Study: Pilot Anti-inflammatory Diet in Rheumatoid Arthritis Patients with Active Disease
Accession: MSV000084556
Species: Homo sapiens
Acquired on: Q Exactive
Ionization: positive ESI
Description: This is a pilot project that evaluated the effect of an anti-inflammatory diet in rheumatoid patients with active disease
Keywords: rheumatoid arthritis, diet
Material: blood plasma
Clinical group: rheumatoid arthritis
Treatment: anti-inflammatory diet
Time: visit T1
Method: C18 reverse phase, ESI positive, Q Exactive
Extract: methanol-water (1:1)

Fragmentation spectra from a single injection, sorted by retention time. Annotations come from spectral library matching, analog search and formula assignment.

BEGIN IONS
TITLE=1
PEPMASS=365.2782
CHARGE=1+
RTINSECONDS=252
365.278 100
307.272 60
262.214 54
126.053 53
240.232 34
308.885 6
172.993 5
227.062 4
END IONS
Lauramidopropyl betaine, CCCCCCCCCCCC(=O)NCCC[N+](C)(C)CC(=O)[O-] or a close isomer (C19H38N2O3, [M+Na]+).
Chance of each structure for C19H38N2O3 [M+Na]+: 0.94 Lauramidopropyl betaine, CCCCCCCCCCCC(=O)NCCC[N+](C)(C)CC(=O)[O-]; 0.06 something else

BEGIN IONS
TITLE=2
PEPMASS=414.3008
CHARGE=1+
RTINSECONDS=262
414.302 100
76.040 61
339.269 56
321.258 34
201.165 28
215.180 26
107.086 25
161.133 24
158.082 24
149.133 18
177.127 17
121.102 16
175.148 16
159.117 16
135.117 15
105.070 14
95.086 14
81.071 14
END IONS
[M+H-2H2O]+, C26H43NO5, CC(CCC(=O)NCC(=O)O)C1CCC2C3C(O)CC4CC(O)CCC4(C)C3CCC12C, Glycoursodeoxycholic acid [level 2] The isomer glycodeoxycholic acid (CC(CCC(=O)NCC(=O)O)C1CCC2C3CCC4CC(O)CCC4(C)C3CC(O)C12C) fits about as well.

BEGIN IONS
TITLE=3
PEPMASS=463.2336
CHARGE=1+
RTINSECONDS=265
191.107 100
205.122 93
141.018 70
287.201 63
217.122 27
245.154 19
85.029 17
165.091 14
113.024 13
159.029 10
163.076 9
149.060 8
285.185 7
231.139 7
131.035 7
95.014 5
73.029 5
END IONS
Composition C25H35O8+; not identified further.

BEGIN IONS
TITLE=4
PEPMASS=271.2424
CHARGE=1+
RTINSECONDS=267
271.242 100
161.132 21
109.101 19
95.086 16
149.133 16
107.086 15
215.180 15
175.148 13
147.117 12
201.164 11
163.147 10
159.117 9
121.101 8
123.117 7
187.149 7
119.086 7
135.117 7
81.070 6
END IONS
Composition C20H31+; not identified further.

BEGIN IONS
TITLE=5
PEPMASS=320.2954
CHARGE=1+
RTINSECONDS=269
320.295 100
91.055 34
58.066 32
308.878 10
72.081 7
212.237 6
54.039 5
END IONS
Ion C21H38NO+, likely [M+H]+ of C21H37NO; structure open.

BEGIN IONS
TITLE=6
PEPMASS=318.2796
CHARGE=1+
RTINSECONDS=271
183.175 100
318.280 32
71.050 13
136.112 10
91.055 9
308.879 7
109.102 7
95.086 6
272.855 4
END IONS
Composition C21H36NO+; not identified further.

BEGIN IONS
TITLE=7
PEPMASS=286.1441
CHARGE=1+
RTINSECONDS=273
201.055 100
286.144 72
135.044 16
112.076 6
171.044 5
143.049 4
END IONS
[M+H]+, C17H19NO3, O=C(C=CC=Cc1ccc2c(c1)OCO2)N1CCCCC1, Piperine [level 2] Isomers are not excluded.

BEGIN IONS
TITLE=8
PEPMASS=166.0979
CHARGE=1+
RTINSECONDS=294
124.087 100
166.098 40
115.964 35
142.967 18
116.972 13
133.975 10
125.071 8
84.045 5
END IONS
Ion C8H12N3O+, likely [M+H]+ of C8H11N3O; structure open.

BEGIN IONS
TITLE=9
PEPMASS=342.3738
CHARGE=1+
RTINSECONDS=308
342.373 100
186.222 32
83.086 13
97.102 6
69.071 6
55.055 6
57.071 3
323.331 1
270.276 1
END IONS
Composition C22H48NO+; not identified further.

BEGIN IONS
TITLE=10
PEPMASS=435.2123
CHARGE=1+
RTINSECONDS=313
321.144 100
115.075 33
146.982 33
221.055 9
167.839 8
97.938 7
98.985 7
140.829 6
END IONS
Ion C18H37NaO8P+, likely [M+Na]+ of C18H37O8P; structure open.
Chance of each structure for C18H37O8P [M+Na]+: 0.11 bis(2-butoxyethyl) 2-(4-oxobutoxy)ethyl phosphate, CCCCOCCOP(=O)(OCCOCCCC)OCCOCCCC=O; 0.08 CCCCOCCOP(=O)(OCCOCCCC)OCCOC(=O)CCC (in silico); 0.03 CCCCOCCOP(=O)(OCCOCCCC)OCCOC(=O)C(C)C (in silico); 0.78 something else

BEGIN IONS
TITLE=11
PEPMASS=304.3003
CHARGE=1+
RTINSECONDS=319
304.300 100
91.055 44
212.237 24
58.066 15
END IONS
Benzododecinium, CCCCCCCCCCCC[N+](C)(C)Cc1ccccc1 or a close isomer (C21H38N, [M]+).
Chance of each structure for C21H38N [M]+: 0.97 Benzododecinium, CCCCCCCCCCCC[N+](C)(C)Cc1ccccc1; 0.03 something else

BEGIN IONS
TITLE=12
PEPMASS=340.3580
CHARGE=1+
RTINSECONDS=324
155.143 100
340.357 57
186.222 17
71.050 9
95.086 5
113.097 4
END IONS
Composition C22H46NO+; not identified further.
